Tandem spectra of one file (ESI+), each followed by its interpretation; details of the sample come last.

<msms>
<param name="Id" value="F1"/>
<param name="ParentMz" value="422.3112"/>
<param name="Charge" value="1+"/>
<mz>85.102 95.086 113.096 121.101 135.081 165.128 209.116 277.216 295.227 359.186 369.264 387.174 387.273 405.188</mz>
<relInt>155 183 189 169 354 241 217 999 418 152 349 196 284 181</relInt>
<label>"C6H13+" "C7H11+" "C7H13O+" "C9H13+" "C9H11O+" "C11H17O+" "C12H17O3+" "C18H29O2+" "C18H31O3+" "" "C21H37O5+ (2 H2O + NH3 lost)" "" "C21H39O6+ (H2O + NH3 lost)" ""</label>
</msms>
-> C21H44NO7+; most likely C21H40O7 as [M+NH4]+. No structure assigned. RT 7.7 min.

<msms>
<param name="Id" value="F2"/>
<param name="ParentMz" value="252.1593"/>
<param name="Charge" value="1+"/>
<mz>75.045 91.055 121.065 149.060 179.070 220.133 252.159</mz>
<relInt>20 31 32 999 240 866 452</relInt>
<label>"" "" "" "C9H9O2+" "C10H11O3+ (C4H11N lost)" "C13H18NO2+ (CH4O lost)" "precursor"</label>
</msms>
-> C14H22NO3+; most likely C14H21NO3 as [M+H]+. No structure assigned. RT 7.2 min.
Chance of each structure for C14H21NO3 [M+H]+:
  CCN(CC)C(=O)c1cccc(C(OC)OC)c1 (in silico), p=0.14
  N,N-diethyl-4-methoxy-3-(methoxymethyl)benzamide, CCN(CC)C(=O)c1ccc(OC)c(COC)c1, p=0.04
  none of these, p=0.82

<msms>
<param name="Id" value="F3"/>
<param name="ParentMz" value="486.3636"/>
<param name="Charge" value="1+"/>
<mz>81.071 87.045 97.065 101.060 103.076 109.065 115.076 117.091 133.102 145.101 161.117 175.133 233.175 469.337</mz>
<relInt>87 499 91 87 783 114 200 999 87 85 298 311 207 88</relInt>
<label>"C6H9+" "C4H7O2+" "C6H9O+" "C5H9O2+" "C5H11O2+" "C7H9O+" "C6H11O2+" "C6H13O2+" "C10H13+" "C11H13+" "C8H17O3+" "C9H19O3+" "C12H25O4+" "C23H49O9+ (NH3 lost)"</label>
</msms>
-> C23H52NO9+; most likely C23H48O9 as [M+NH4]+. No structure assigned. RT 7.2 min.
Chance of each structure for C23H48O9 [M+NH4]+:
  CC(O)COC(C)COC(C)COC(C)COC(C)COC(C)COC(C)COCCO (in silico), p=0.06
  CC(CO)OCC(C)OCC(C)OCC(C)OCC(C)OCC(C)OCC(C)OCCO (in silico), p=0.05
  none of these, p=0.89

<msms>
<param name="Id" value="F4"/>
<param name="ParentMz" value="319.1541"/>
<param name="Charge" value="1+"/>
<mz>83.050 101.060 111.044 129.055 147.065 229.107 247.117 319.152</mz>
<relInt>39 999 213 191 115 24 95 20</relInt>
<label>"" "C5H9O2+" "C6H7O2+" "C6H9O3+" "C6H11O4+" "" "" "precursor"</label>
</msms>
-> Ion formula probably C18H23O5+. RT 7.0 min.

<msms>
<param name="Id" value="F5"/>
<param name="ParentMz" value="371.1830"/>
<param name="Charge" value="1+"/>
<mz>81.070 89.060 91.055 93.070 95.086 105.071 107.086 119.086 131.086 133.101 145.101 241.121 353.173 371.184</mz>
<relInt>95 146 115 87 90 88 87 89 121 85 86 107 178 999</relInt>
<label>"C6H9+" "" "C7H7+" "C7H9+" "C7H11+" "C8H9+" "C8H11+" "C9H11+" "C10H11+" "C10H13+" "C11H13+" "C14H18NaO2+" "C20H26NaO4+ (H2O lost)" "precursor"</label>
</msms>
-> Ion formula C20H28NaO5+; adduct and structure open. RT 7.7 min.

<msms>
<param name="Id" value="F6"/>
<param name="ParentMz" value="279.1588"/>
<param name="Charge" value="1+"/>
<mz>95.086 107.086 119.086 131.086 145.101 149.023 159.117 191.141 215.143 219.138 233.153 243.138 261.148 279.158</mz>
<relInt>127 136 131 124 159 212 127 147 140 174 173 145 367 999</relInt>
<label>"C7H11+" "C8H11+" "C9H11+" "C10H11+" "C11H13+" "" "C12H15+" "" "C15H19O+ (CH2O2 + H2O lost)" "C14H19O2+ (C2H4O2 lost)" "C15H21O2+ (CH2O2 lost)" "C16H19O2+ (2 H2O lost)" "C16H21O3+ (H2O lost)" "precursor"</label>
</msms>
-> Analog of Damsin (C=C1C(=O)OC2C1CCC(C)C1CCC(=O)C12C); mass difference +30.0106, +CH2O. So [M+H]+ of C16H22O4. The formula is firmer than the structure. RT 7.0 min.

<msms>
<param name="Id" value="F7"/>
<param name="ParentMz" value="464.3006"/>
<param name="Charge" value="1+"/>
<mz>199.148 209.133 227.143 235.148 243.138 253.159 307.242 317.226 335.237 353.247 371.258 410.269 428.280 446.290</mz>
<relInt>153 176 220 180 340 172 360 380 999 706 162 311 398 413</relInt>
<label>"C15H19+" "" "C16H19O+" "" "C16H19O2+" "C18H21O+" "C23H31+" "C24H29+" "C24H31O+" "C24H33O2+" "C24H35O3+ (C2H7NO3 lost)" "C26H36NO3+ (3 H2O lost)" "C26H38NO4+ (2 H2O lost)" "C26H40NO5+ (H2O lost)"</label>
</msms>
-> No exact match. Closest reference: a known compound, CC(CCC(=O)OCCN)C1CCC2C3C(O)CC4CC(O)CCC4(C)C3CC(=O)C12C ([M+H]+ 450.3214), shifted by +13.9793 (+O -H2). Likely C26H41NO6, observed as [M+H]+. Most simply CH2 oxidized to a carbonyl, position undetermined. The scaffold is a hypothesis. RT 7.1 min.

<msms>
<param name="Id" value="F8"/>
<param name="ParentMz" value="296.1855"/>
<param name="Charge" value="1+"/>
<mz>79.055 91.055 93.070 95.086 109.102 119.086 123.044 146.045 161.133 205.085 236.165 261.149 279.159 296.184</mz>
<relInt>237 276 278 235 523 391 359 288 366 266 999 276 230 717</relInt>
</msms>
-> No confident match or formula. RT 6.8 min.

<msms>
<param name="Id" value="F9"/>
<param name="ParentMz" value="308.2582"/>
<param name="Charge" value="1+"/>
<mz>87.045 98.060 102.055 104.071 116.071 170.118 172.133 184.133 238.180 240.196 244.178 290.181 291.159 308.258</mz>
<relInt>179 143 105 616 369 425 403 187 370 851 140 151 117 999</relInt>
<label>"C4H7O2+" "C5H8NO+" "C4H8NO2+" "C4H10NO2+" "C5H10NO2+" "C9H16NO2+" "C9H18NO2+" "C10H18NO2+" "C14H24NO2+ (C5H10 lost)" "C14H26NO2+ (C5H8 lost)" "" "" "" "precursor"</label>
</msms>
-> Ion formula C19H34NO2+; adduct and structure open. RT 7.0 min.

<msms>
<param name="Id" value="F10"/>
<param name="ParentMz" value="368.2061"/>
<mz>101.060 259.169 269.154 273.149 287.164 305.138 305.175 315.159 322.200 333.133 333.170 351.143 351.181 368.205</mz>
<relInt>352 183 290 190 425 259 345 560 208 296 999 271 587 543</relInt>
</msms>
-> No annotation. RT 6.7 min.

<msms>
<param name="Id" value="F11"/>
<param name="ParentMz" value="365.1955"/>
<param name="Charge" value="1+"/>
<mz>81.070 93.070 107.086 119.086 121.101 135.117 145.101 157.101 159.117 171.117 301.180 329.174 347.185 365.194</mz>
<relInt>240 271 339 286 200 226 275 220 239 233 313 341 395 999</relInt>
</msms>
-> Not annotated. RT 7.3 min.

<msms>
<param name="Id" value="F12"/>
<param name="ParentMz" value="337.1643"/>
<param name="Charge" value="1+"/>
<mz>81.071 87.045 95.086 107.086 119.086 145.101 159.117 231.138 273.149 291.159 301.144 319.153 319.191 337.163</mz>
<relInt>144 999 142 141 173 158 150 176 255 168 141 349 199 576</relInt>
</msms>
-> Unassigned. RT 6.7 min.

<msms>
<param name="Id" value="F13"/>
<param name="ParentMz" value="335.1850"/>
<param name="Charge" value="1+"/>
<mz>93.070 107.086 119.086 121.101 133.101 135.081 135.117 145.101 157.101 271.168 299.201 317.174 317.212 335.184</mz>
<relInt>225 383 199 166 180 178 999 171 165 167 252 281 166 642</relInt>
<label>"C7H9+" "C8H11+" "C9H11+" "C9H13+" "C10H13+" "C9H11O+" "C10H15+" "C11H13+" "C12H13+" "" "" "C19H25O4+ (H2O lost)" "" "precursor"</label>
</msms>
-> Ion formula C19H27O5+; adduct and structure open. RT 7.2 min.

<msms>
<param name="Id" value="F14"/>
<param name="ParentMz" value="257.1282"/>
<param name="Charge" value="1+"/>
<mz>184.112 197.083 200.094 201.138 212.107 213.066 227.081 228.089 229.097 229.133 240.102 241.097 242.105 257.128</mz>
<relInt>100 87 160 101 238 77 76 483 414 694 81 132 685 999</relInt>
<label>"C13H14N+ (C2H3NO2 lost)" "C13H11NO+•" "C12H12N2O+•" "C13H17N2+ (C2O2 lost)" "C14H14NO+ (CH3NO lost)" "C12H9N2O2+ (C3H8 lost)" "C13H11N2O2+ (C2H6 lost)" "C13H12N2O2+•" "C13H13N2O2+ (C2H4 lost)" "C14H17N2O+ (CO lost)" "C15H14NO2+ (NH3 lost)" "C14H13N2O2+ (CH4 lost)" "C14H14N2O2+•" "precursor"</label>
</msms>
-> Ion formula C15H17N2O2+; adduct and structure open. RT 7.3 min.

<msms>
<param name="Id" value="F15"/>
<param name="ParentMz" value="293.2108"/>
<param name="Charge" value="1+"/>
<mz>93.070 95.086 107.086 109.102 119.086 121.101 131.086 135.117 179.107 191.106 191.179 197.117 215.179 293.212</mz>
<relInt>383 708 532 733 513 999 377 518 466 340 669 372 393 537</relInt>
<label>"C7H9+" "C7H11+" "C8H11+" "C8H13+" "C9H11+" "C9H13+" "C10H11+" "C10H15+" "C11H15O2+" "C12H15O2+" "C14H23+" "C11H17O3+ (C7H12 lost)" "C16H23+ (C2H6O3 lost)" "precursor"</label>
</msms>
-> Ion formula C18H29O3+; adduct and structure open. RT 6.9 min.

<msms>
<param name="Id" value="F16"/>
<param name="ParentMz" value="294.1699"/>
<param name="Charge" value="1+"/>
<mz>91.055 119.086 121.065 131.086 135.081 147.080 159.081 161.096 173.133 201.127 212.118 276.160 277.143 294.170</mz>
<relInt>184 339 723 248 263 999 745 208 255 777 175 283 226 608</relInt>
<label>"C7H7+" "C9H11+" "C8H9O+" "C10H11+" "C9H11O+" "C10H11O+" "C11H11O+" "C11H13O+" "C13H17+" "C14H17O+ (C2H7NO3 lost)" "" "C16H22NO3+ (H2O lost)" "C16H21O4+ (NH3 lost)" "precursor"</label>
</msms>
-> Ion formula C16H24NO4+; adduct and structure open. RT 7.6 min.

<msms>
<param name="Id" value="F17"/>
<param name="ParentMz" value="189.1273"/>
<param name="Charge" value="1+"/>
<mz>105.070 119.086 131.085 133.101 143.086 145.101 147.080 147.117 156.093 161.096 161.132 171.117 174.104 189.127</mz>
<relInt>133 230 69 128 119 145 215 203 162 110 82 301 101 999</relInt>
<label>"C8H9+ (C5H8O lost)" "C9H11+ (C4H6O lost)" "C10H11+ (C3H6O lost)" "C10H13+ (C3H4O lost)" "C11H11+ (C2H6O lost)" "C11H13+ (C2H4O lost)" "C10H11O+ (C3H6 lost)" "C11H15+ (C2H2O lost)" "C12H12+•" "C11H13O+ (C2H4 lost)" "C12H17+ (CO lost)" "C13H15+ (H2O lost)" "C12H14O+•" "precursor"</label>
</msms>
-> Ion formula C13H17O+; adduct and structure open. RT 7.2 min.

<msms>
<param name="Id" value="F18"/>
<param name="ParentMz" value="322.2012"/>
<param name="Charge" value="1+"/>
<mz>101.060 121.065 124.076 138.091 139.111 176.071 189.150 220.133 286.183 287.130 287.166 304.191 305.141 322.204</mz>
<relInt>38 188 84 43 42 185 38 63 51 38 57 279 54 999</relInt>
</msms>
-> No confident match or formula. RT 7.1 min.

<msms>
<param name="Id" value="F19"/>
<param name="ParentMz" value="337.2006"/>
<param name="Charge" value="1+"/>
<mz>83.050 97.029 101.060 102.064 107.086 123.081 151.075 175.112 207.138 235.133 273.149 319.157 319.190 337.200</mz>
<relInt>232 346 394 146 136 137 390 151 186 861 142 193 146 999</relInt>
<label>"C5H7O+" "C5H5O2+" "C5H9O2+" "" "C8H11+" "C8H11O+" "C9H11O2+" "C12H15O+" "C13H19O2+" "C14H19O3+" "C17H21O3+ (C2H8O2 lost)" "" "C19H27O4+ (H2O lost)" "precursor"</label>
</msms>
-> Ion formula C19H29O5+; adduct and structure open. RT 7.3 min.

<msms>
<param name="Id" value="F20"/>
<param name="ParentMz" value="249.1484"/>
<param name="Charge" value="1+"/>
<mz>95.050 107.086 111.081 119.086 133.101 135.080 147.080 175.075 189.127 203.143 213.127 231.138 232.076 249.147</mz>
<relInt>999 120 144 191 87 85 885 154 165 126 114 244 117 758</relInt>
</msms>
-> No annotation. RT 7.6 min.

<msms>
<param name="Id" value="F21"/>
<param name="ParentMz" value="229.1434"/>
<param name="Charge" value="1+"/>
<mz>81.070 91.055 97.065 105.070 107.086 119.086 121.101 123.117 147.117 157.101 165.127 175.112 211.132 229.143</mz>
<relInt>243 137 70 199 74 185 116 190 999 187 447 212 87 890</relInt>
<label>"C6H9+" "C7H7+" "C6H9O+" "C8H9+" "C8H11+" "C9H11+" "C9H13+" "C9H15+" "C11H15+ (CH6O4 lost)" "C12H13+ (H8O4 lost)" "C11H17O+ (CH2O2 + H2O lost)" "C12H15O+ (3 H2O lost)" "" "precursor"</label>
</msms>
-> Level 3: C12H20O4 | [M+H]+ | FA 12:2;O2 or isomer. RT 6.9 min.

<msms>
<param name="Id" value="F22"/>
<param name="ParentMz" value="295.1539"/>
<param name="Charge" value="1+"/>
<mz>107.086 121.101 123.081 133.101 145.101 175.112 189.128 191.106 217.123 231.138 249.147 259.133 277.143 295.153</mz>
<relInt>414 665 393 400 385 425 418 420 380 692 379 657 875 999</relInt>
<label>"C8H11+" "C9H13+" "C8H11O+" "C10H13+" "C11H13+" "C12H15O+" "C13H17O+" "C12H15O2+" "C14H17O2+ (C2H6O3 lost)" "C15H19O2+ (CH2O2 + H2O lost)" "" "C16H19O3+ (2 H2O lost)" "C16H21O4+ (H2O lost)" "precursor"</label>
</msms>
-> Level 3: related to the [M+H-2H2O]+ ion of Dihydroartemisinin, CC1CCC2C(C)C(O)OC3OC4(C)CCC1C32OO4, with +CH2O2 (+46.0055 Da). Ion formula C16H23O5+. The scaffold is a hypothesis. RT 6.9 min.

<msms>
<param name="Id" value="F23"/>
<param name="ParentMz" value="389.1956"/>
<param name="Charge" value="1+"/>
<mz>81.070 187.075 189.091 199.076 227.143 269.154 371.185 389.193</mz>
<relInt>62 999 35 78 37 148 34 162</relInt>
<label>"C6H9+" "C12H11O2+" "" "C13H11O2+" "" "C18H21O2+" "" "precursor"</label>
</msms>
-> Ion formula C22H29O6+; adduct and structure open. RT 7.5 min.

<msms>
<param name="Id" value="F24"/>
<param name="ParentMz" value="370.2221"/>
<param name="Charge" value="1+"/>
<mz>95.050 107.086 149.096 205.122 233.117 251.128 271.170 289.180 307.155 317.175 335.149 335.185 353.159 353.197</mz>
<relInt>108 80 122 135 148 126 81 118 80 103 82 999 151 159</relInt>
<label>"C6H7O+" "C8H11+" "C10H13O+" "C13H17O2+" "" "C14H19O4+" "C18H23O2+ (CH9NO4 lost)" "C18H25O3+ (CH7NO3 lost)" "C17H23O5+ (C2H9NO lost)" "C19H25O4+ (2 H2O + NH3 lost)" "" "C19H27O5+ (H2O + NH3 lost)" "" "C19H29O6+ (NH3 lost)"</label>
</msms>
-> C19H32NO6+; most likely C19H28O6 as [M+NH4]+. No structure assigned. RT 7.4 min.

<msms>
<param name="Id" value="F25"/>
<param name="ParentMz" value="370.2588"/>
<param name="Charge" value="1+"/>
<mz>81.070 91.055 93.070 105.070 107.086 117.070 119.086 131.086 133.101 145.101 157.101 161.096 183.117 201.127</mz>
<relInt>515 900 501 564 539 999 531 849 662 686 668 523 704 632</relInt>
<label>"C6H9+" "C7H7+" "C7H9+" "C8H9+" "C8H11+" "C9H9+" "C9H11+" "C10H11+" "C10H13+" "C11H13+" "C12H13+" "C11H13O+" "C14H15+" "C14H17O+"</label>
</msms>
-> C20H36NO5+; most likely C20H32O5 as [M+NH4]+. No structure assigned. RT 7.7 min.

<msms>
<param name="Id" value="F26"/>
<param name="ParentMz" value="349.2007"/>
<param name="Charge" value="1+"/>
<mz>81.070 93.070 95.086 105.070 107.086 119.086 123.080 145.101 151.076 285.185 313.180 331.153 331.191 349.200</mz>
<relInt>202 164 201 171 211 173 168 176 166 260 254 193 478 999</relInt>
<label>"C6H9+" "C7H9+" "C7H11+" "C8H9+" "C8H11+" "C9H11+" "C8H11O+" "C11H13+" "C9H11O2+" "C19H25O2+ (CH2O2 + H2O lost)" "C20H25O3+ (2 H2O lost)" "" "C20H27O4+ (H2O lost)" "precursor"</label>
</msms>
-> Ion formula C20H29O5+; adduct and structure open. RT 7.7 min.

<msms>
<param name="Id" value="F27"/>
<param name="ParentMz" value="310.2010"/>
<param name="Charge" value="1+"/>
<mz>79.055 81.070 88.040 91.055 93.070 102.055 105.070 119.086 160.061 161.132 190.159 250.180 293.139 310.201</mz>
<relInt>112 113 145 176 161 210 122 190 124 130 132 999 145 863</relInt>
<label>"C6H7+" "C6H9+" "C3H6NO2+" "C7H7+" "C7H9+" "C4H8NO2+" "C8H9+" "C9H11+" "C6H10NO4+" "C12H17+" "C13H20N+" "C15H24NO2+ (C2H4O2 lost)" "" "precursor"</label>
</msms>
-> Ion formula C17H28NO4+; adduct and structure open. RT 6.9 min.

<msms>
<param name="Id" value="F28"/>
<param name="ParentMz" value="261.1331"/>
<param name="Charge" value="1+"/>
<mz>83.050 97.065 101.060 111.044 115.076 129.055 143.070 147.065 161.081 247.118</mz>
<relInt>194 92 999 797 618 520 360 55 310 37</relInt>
<label>"C5H7O+" "C6H9O+" "C5H9O2+" "C6H7O2+" "C6H11O2+" "C6H9O3+" "C7H11O3+" "C6H11O4+" "C7H13O4+" ""</label>
</msms>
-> C12H21O6+; most likely C12H20O6 as [M+H]+. No structure assigned. RT 7.6 min.

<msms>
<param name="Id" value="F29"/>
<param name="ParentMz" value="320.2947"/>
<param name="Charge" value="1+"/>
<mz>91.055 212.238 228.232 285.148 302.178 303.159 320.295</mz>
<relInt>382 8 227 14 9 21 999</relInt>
<label>"C7H7+" "" "C14H30NO+ (C7H8 lost)" "" "" "" "precursor"</label>
</msms>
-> Ion formula C21H38NO+; adduct and structure open. RT 7.6 min.
Chance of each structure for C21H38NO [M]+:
  benzyl-(2-hydroxydodecyl)-dimethylazanium, CCCCCCCCCCC(O)C[N+](C)(C)Cc1ccccc1, p=0.18
  benzyl-(12-hydroxydodecyl)-dimethylazanium, C[N+](C)(CCCCCCCCCCCCO)Cc1ccccc1, p=0.12
  benzyl-(11-hydroxydodecyl)-dimethylazanium, CC(O)CCCCCCCCCC[N+](C)(C)Cc1ccccc1, p=0.05
  none of these, p=0.65

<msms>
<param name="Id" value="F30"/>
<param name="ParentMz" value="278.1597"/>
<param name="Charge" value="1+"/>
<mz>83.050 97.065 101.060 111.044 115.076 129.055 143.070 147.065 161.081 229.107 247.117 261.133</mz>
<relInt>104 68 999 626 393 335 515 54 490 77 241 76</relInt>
<label>"C5H7O+" "C6H9O+" "C5H9O2+" "C6H7O2+" "C6H11O2+" "C6H9O3+" "C7H11O3+" "C6H11O4+" "C7H13O4+" "C11H17O5+ (CH7NO lost)" "C11H19O6+ (CH5N lost)" "C12H21O6+ (NH3 lost)"</label>
</msms>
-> Ion formula C12H24NO6+; adduct and structure open. RT 7.6 min.

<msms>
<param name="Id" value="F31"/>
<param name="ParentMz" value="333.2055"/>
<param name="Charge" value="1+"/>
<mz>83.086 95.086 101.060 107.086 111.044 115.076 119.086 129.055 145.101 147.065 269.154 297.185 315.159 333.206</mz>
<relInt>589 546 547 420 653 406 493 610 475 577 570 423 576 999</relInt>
<label>"C6H11+" "C7H11+" "C5H9O2+" "C8H11+" "C6H7O2+" "C6H11O2+" "C9H11+" "C6H9O3+" "C11H13+" "C6H11O4+" "C18H21O2+ (C2H8O2 lost)" "C20H25O2+ (2 H2O lost)" "" "precursor"</label>
</msms>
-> Ion formula C20H29O4+; adduct and structure open. RT 7.6 min.

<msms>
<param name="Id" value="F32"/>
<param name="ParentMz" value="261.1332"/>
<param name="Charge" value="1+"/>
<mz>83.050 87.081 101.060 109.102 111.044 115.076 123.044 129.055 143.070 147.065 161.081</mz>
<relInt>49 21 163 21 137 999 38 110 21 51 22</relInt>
<label>"C5H7O+" "" "C5H9O2+" "" "C6H7O2+" "C6H11O2+" "" "C6H9O3+" "" "C6H11O4+" ""</label>
</msms>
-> C12H21O6+; most likely C12H20O6 as [M+H]+. No structure assigned. RT 6.8 min.
Chance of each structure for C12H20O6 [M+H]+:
  6-(5-carboxypentoxy)-6-oxohexanoic acid, O=C(O)CCCCCOC(=O)CCCCC(=O)O, p=0.16
  none of these, p=0.84

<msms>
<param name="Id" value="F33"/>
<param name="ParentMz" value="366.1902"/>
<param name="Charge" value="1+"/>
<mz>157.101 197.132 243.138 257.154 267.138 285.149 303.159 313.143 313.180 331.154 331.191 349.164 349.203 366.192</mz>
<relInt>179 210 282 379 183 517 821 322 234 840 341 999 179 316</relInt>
<label>"C12H13+" "C15H17+" "C16H19O2+" "C17H21O2+" "C18H19O2+ (CH9NO4 lost)" "C18H21O3+ (CH7NO3 lost)" "C18H23O4+ (CH5NO2 lost)" "C19H21O4+ (2 H2O + NH3 lost)" "" "C19H23O5+ (H2O + NH3 lost)" "" "C19H25O6+ (NH3 lost)" "" "precursor"</label>
</msms>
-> C19H28NO6+; most likely C19H24O6 as [M+NH4]+. No structure assigned. RT 6.9 min.

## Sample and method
Source given for the study: environmental samples
Instrument: Q Exactive
This injection: method: C18 reverse phase, Q Exactive; extract: solid phase extraction (PPL), methanol elution; depth (m): 11; material: seawater dissolved organic matter; setting: nearshore
Study: DOM samples from Aruba 2019
